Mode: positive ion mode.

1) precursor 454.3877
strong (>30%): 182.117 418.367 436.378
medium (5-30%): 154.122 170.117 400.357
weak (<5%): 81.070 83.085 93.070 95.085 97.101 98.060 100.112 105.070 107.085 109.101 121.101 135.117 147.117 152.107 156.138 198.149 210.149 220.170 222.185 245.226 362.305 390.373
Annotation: Ion formula C27H52NO4+; adduct and structure open. Retention 6.4 min.
Annotated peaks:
- 81.070 C6H9+
- 95.085 C7H11+
- 154.122 C9H16NO+
- 170.117 C9H16NO2+
- 182.117 C10H16NO2+
- 210.149 C12H20NO2+
- 390.373 C26H48NO+ loss of CH2O2 + H2O
- 400.357 C27H46NO+ loss of 3 H2O
- 418.367 C27H48NO2+ loss of 2 H2O
- 436.378 C27H50NO3+ loss of H2O

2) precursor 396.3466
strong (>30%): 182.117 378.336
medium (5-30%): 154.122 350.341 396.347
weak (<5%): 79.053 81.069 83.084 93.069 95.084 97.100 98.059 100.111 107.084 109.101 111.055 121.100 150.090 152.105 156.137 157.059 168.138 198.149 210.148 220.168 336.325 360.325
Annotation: Ion C24H46NO3+, likely [M+H]+ of C24H45NO3; structure open. Retention 7.0 min.
Annotated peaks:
- 154.122 C9H16NO+
- 182.117 C10H16NO2+
- 350.341 C23H44NO+ loss of CH2O2
- 360.325 C24H42NO+ loss of 2 H2O
- 378.336 C24H44NO2+ loss of H2O
- 396.347 precursor

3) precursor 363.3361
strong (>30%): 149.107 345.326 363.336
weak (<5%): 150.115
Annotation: Ion C23H43N2O+, likely [M+H]+ of C23H42N2O; structure open. Retention 5.6 min.
Annotated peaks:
- 149.107 C9H13N2+
- 345.326 C23H41N2+ loss of H2O
- 363.336 precursor

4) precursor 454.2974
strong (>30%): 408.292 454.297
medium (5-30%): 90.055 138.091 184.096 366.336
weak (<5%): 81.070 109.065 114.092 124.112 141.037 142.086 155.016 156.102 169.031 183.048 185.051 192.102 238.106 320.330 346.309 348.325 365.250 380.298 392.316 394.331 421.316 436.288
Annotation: Tentative composition C25H44NO4S+. Retention 7.1 min.
Annotated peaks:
- 90.055 C3H8NO2+
- 138.091 C8H12NO+
- 142.086 C7H12NO2+
- 169.031 C8H9O2S+
- 184.096 C9H14NO3+
- 238.106 C12H16NO4+
- 346.309 C23H40NO+ loss of C2H4O3S
- 348.325 C23H42NO+ loss of C2H2O3S
- 365.250 C22H37O2S+ loss of C3H7NO2
- 366.336 C23H44NO2+ loss of C2O2S
- 394.331 C24H44NO3+ loss of COS
- 408.292 C24H42NO2S+ loss of CH2O2
- 454.297 precursor

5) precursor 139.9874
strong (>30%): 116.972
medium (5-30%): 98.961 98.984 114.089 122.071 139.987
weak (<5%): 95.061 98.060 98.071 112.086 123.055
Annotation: No confident match or formula. Retention 7.0 min.

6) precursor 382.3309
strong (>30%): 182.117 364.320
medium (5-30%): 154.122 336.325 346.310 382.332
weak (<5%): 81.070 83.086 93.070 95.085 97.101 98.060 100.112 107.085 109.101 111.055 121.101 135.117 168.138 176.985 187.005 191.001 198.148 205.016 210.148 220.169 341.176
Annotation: Ion C23H44NO3+, likely [M+H]+ of C23H43NO3; structure open. Retention 6.8 min.
Annotated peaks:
- 95.085 C7H11+
- 154.122 C9H16NO+
- 182.117 C10H16NO2+
- 336.325 C22H42NO+ loss of CH2O2
- 346.310 C23H40NO+ loss of 2 H2O
- 364.320 C23H42NO2+ loss of H2O
- 382.332 precursor

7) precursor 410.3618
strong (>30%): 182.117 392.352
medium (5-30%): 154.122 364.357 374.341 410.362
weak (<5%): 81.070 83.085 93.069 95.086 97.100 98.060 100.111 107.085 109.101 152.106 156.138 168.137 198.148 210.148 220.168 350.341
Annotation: Ion C25H48NO3+, likely [M+H]+ of C25H47NO3; structure open. Retention 7.2 min.
Annotated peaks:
- 154.122 C9H16NO+
- 182.117 C10H16NO2+
- 364.357 C24H46NO+ loss of CH2O2
- 374.341 C25H44NO+ loss of 2 H2O
- 392.352 C25H46NO2+ loss of H2O
- 410.362 precursor

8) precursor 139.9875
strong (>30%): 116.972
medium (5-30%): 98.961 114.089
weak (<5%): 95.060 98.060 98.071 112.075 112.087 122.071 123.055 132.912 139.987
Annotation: Unassigned. Retention 7.1 min.

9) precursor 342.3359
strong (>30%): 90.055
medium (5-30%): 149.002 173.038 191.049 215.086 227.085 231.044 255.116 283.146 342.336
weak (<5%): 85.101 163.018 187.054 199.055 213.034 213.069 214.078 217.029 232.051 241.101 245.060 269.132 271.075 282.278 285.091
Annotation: Ion C21H44NO2+, likely [M+H]+ of C21H43NO2; structure open. Retention 6.4 min.
Annotated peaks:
- 85.101 C6H13+
- 90.055 C3H8NO2+
- 342.336 precursor

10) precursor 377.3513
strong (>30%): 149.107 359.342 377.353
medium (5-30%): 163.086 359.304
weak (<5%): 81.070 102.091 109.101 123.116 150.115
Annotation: Ion C24H45N2O+, likely [M+H]+ of C24H44N2O; structure open. Retention 5.9 min.
Annotated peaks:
- 149.107 C9H13N2+
- 359.342 C24H43N2+ loss of H2O
- 377.353 precursor

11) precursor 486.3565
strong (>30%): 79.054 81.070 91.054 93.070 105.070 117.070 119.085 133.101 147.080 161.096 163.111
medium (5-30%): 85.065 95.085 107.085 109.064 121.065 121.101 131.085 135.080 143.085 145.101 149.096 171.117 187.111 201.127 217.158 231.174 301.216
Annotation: Tentative composition C30H48NO4+. Retention 6.8 min.
Annotated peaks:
- 79.054 C6H7+
- 81.070 C6H9+
- 85.065 C5H9O+
- 91.054 C7H7+
- 93.070 C7H9+
- 95.085 C7H11+
- 105.070 C8H9+
- 107.085 C8H11+
- 109.064 C7H9O+
- 117.070 C9H9+
- 119.085 C9H11+
- 121.065 C8H9O+
- 121.101 C9H13+
- 131.085 C10H11+
- 133.101 C10H13+
- 135.080 C9H11O+
- 143.085 C11H11+
- 145.101 C11H13+
- 147.080 C10H11O+
- 149.096 C10H13O+
- 161.096 C11H13O+
- 163.111 C11H15O+
- 171.117 C13H15+
- 187.111 C13H15O+
- 201.127 C14H17O+
- 217.158 C15H21O+
- 231.174 C16H23O+
- 301.216 C20H29O2+ loss of C10H19NO2

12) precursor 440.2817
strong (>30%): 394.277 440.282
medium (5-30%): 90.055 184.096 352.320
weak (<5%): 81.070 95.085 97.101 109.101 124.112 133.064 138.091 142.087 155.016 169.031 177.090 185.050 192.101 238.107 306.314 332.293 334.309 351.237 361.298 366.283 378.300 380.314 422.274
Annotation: Tentative composition C24H42NO4S+. Retention 6.9 min.
Annotated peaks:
- 81.070 C6H9+
- 90.055 C3H8NO2+
- 95.085 C7H11+
- 138.091 C8H12NO+
- 169.031 C8H9O2S+
- 177.090 C11H13O2+
- 184.096 C9H14NO3+
- 352.320 C22H42NO2+ loss of C2O2S
- 380.314 C23H42NO3+ loss of COS
- 394.277 C23H40NO2S+ loss of CH2O2
- 440.282 precursor

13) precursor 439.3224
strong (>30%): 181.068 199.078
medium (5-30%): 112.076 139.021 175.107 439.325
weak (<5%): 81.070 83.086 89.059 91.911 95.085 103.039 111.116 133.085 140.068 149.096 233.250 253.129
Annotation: No confident match or formula. Retention 5.7 min.

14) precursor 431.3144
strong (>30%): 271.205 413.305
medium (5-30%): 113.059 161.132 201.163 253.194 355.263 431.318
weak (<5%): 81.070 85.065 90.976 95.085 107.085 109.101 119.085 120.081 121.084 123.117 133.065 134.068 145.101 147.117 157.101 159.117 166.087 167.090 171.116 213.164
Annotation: Ion formula C27H43O4+; adduct and structure open. Retention 5.7 min.
Annotated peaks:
- 95.085 C7H11+
- 113.059 C6H9O2+
- 159.117 C12H15+
- 161.132 C12H17+
- 201.163 C15H21+
- 253.194 C19H25+ loss of C8H18O4
- 271.205 C19H27O+ loss of C8H16O3
- 355.263 C24H35O2+ loss of C3H8O2
- 413.305 C27H41O3+ loss of H2O
- 431.318 precursor

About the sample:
Species: Homo sapiens
Acquired on: Q Exactive
Extract: methanol-water (1:1)
Method: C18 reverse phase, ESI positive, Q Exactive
Material: tooth powder
Clinical group: no disease reported
Dataset: phase2 1000 teeth
Keywords: Teeth, Stains
